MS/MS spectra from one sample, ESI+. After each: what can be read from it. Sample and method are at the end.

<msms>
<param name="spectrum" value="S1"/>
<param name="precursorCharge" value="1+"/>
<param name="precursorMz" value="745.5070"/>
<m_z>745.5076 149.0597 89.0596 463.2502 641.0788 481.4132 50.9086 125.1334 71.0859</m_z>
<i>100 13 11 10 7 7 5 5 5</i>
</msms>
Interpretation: Likely formula C38H74O12 ([M+Na]+, ion C38H74NaO12+). Another ion of the same compound would help confirm this. Confidence 0.93. tR 6.7 min.

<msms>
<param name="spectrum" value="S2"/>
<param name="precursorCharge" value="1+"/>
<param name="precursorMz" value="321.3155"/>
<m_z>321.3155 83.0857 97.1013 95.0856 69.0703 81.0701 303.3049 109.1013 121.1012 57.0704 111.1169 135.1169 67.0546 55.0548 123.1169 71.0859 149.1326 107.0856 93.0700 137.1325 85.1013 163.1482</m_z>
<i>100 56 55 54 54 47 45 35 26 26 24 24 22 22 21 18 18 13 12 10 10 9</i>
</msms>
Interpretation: Fragments: 97.1013 C7H13+, 95.0856 C7H11+, 83.0857 C6H11+, 69.0703 C5H9+. Ion formula C22H41O+; adduct and structure open. Likely class: Fatty Acyls. Confidence 1.00. tR 6.7 min.

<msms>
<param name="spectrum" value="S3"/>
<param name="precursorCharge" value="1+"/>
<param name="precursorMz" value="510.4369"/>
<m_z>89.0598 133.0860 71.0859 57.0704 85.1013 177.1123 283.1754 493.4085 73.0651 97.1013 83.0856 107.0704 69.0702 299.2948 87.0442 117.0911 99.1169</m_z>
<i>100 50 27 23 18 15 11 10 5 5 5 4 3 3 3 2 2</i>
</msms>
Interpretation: Likely formula C27H56O7 ([M+NH4]+, ion C27H60NO7+). Likely class: Organooxygen compounds. Confidence 0.98. tR 6.7 min.
Candidates for C27H56O7 [M+NH4]+, with the chance of each: 0.53 CCCCCCCCCCCCCCCOCCOCCOCCOCCOCCOCCO; 0.47 not listed

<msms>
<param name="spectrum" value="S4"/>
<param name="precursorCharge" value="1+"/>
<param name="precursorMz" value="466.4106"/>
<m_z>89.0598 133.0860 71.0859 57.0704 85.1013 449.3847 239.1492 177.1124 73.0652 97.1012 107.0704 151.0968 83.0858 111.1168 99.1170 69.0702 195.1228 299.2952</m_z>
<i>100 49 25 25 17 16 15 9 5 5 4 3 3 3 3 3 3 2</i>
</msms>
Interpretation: Fragment formulas: 449.3847 C25H53O6+, 239.1492 C10H23O6+, 85.1013 C6H13+, 73.0652 C4H9O+, 71.0859 C5H11+, 57.0704 C4H9+. Likely formula C25H52O6 ([M+NH4]+, ion C25H56NO6+). Likely class: Organooxygen compounds. Confidence 0.96. tR 6.7 min.
Candidates for C25H52O6 [M+NH4]+, with the chance of each: 0.30 CCCCCCCCCCCCCCCOCCOCCOCCOCCOCCO; 0.70 not listed

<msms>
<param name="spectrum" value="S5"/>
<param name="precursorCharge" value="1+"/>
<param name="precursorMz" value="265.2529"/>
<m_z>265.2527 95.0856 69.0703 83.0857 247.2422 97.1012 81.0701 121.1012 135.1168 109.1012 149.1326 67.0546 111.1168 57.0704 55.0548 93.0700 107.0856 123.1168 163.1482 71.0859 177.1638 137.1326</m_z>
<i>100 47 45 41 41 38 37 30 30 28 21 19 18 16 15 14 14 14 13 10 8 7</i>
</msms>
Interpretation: Ion formula C18H33O+; adduct and structure open. Likely class: Fatty Acyls. Confidence 1.00. tR 6.8 min.

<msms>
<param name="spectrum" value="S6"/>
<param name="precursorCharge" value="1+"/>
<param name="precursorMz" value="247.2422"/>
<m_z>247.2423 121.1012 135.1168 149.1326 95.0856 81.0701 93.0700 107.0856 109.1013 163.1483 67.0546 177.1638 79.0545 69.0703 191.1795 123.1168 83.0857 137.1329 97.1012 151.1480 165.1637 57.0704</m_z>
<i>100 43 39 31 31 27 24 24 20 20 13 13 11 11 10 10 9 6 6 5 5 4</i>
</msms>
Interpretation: Ion formula C18H31+; adduct and structure open. Confidence 1.00. tR 6.8 min.

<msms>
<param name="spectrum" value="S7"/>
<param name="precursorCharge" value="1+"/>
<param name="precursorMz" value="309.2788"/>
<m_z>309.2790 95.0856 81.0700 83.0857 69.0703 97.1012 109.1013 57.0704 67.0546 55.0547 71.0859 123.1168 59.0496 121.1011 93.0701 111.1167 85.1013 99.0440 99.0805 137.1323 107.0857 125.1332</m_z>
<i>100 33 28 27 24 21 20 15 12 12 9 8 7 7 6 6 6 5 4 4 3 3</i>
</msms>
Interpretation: Peaks explained: 95.0856 C7H11+, 83.0857 C6H11+, 81.0700 C6H9+. Ion formula C20H37O2+; adduct and structure open. Likely class: Fatty Acyls. Confidence 1.00. tR 6.8 min.

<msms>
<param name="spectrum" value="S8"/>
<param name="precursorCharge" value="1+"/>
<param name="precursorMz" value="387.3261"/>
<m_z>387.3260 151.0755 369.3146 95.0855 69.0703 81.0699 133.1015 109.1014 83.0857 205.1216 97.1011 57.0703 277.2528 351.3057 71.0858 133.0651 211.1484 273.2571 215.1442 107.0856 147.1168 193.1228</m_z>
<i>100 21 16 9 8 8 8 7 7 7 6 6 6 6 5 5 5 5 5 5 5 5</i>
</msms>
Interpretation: Ion formula C26H43O2+; adduct and structure open. Confidence 0.97. tR 6.8 min.

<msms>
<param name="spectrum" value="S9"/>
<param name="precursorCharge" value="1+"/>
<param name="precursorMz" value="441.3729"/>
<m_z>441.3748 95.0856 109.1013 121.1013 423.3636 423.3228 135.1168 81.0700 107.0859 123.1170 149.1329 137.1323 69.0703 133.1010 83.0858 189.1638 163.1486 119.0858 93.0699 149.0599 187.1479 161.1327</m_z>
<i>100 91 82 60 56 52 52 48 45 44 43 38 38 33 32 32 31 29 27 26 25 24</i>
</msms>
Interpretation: Peaks explained: 423.3636 C30H47O+, 135.1168 C10H15+, 121.1013 C9H13+, 109.1013 C8H13+, 95.0856 C7H11+, 81.0700 C6H9+. Ion formula C30H49O2+; adduct and structure open. Likely class: Prenol lipids. Confidence 1.00. tR 6.9 min.

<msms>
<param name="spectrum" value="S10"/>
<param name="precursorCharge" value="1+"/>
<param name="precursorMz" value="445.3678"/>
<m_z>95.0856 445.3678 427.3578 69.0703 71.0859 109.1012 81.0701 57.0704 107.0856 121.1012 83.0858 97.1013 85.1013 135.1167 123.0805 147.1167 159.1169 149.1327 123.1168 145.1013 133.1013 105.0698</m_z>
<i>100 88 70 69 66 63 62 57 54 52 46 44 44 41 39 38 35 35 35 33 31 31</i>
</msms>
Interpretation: Ion formula C29H49O3+; adduct and structure open. Confidence 1.00. tR 6.9 min.

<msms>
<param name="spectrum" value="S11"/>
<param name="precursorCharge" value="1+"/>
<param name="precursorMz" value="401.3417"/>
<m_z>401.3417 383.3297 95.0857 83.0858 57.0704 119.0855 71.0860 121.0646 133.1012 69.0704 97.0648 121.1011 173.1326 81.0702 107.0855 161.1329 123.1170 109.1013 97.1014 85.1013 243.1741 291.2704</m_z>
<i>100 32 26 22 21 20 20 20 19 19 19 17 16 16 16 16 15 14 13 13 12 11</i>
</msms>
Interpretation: Ion formula C27H45O2+; adduct and structure open. Likely class: Steroids and steroid derivatives. Confidence 1.00. tR 7.0 min.

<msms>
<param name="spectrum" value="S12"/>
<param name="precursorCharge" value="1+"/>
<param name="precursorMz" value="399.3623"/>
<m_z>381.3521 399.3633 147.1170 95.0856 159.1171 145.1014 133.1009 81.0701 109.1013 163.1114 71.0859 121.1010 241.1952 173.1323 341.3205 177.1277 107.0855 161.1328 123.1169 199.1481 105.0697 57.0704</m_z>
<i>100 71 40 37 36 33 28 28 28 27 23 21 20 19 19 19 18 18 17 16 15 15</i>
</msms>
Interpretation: Ion formula C28H47O+; adduct and structure open. Likely class: Steroids and steroid derivatives. Confidence 1.00. tR 7.1 min.
Candidates, with the chance of each: 0.09 ergosta-5,7-dien-3betabeta-ol, CC(C)C(C)CCC(C)C1CCC2C3=CC=C4CC(O)CCC4(C)C3CCC21C as [M+H]+; 0.03 CC(C)C(C)CCC(C)C1CCC2C3C(O)C(O)C4CC(O)CCC4(C)C3CCC12C as [M+H-2H2O]+ (in silico); 0.88 not listed

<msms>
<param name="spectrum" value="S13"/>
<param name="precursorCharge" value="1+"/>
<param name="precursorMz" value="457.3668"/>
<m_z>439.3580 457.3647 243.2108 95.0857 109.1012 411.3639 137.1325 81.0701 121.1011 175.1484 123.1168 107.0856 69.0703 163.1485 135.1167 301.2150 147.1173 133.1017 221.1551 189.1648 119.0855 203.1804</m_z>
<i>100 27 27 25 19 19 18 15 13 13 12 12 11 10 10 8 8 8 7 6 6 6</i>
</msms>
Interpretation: Likely formula C30H48O3 ([M+H]+, ion C30H49O3+). Confidence 0.95. tR 7.1 min.

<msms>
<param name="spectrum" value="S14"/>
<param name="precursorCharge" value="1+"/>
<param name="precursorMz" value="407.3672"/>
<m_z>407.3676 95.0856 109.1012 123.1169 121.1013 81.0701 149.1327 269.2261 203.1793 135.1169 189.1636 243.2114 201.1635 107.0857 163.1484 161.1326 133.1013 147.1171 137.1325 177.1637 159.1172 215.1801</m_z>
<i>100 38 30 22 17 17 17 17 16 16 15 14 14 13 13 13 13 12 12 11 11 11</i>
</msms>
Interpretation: Peaks explained: 149.1327 C11H17+, 123.1169 C9H15+, 121.1013 C9H13+, 109.1012 C8H13+, 95.0856 C7H11+, 81.0701 C6H9+. Ion formula C30H47+; adduct and structure open. Confidence 0.97. tR 7.2 min.

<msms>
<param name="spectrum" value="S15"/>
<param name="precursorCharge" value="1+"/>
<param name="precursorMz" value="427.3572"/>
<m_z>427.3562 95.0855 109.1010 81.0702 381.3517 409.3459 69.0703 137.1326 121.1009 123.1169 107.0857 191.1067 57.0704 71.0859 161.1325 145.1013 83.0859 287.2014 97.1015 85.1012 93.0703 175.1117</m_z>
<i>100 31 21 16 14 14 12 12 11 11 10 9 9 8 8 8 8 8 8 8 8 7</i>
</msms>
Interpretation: Ion formula C29H47O2+; adduct and structure open. Confidence 0.97. tR 7.2 min.

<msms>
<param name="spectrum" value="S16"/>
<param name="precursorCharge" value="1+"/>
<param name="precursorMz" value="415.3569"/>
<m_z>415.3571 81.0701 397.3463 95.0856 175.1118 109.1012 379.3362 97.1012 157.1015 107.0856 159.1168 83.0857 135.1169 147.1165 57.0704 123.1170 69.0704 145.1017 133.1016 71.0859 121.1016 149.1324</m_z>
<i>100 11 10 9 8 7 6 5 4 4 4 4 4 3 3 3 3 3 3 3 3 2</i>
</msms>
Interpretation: Fragment formulas: 397.3463 C28H45O+, 81.0701 C6H9+. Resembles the [M+H-H2O]+ spectrum of cholestan-6-oxo-3,5-diol (LMST01010126) (CC(C)CCCC(C)C1CCC2C3CC(=O)C4(O)CC(O)CCC4(C)C3CCC12C, m/z 401.3414); the precursor differs by +CH2. Ion formula C28H47O2+. Suggests one more CH2 (methylated form or homolog). The formula is firmer than the structure. tR 7.3 min.

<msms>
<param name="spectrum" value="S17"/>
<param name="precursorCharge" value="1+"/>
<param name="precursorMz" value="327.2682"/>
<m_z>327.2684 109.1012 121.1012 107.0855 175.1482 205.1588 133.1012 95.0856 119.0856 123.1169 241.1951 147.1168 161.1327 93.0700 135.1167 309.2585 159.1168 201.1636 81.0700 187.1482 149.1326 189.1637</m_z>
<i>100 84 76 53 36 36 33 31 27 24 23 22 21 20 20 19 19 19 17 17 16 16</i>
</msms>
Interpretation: Peaks explained: 121.1012 C9H13+, 109.1012 C8H13+, 107.0855 C8H11+. Ion formula C23H35O+; adduct and structure open. Confidence 0.99. tR 7.3 min.

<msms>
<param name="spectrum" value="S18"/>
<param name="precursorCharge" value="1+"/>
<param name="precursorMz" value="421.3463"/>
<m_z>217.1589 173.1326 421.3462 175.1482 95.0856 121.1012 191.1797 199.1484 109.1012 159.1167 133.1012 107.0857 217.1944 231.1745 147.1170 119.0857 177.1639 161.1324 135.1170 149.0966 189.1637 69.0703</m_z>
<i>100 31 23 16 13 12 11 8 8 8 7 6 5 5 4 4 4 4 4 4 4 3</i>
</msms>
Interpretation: Ion formula C30H45O+; adduct and structure open. Confidence 0.98. tR 7.5 min.

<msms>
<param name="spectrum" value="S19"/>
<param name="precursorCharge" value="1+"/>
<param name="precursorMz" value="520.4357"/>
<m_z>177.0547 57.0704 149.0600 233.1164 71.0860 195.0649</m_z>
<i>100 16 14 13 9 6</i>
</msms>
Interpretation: Fragments: 177.0547 C10H9O3+, 149.0600 C9H9O2+, 71.0860 C5H11+, 57.0704 C4H9+. Likely formula C32H54O4 ([M+NH4]+, ion C32H58NO4+). Confidence 0.99. tR 8.0 min.

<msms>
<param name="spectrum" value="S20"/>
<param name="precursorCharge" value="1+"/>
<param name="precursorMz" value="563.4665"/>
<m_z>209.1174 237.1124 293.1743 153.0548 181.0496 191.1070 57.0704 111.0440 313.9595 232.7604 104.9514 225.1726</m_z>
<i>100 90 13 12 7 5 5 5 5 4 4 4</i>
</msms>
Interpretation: Likely formula C35H62O5 ([M+H]+, ion C35H63O5+). Confidence 0.96. tR 8.2 min.

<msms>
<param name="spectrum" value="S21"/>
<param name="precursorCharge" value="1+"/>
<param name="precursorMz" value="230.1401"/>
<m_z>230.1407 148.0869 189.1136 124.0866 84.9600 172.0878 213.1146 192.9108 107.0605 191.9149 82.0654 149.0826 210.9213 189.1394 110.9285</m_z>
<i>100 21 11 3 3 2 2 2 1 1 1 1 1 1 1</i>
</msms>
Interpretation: Ion formula probably C12H16N5+. Confidence 0.66. tR 10.2 min.

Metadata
Organism or sample type: Homo sapiens
Mass spectrometer: Q Exactive
This injection: clinical group: Staphylococcus aureus device infection; time: day 24; method: C18 reverse phase, positive ESI, Q Exactive; material: saliva swab; treatment: bacteriophage therapy with antibiotics; extract: methanol-water (4:1)
Data set: Bacteriophage
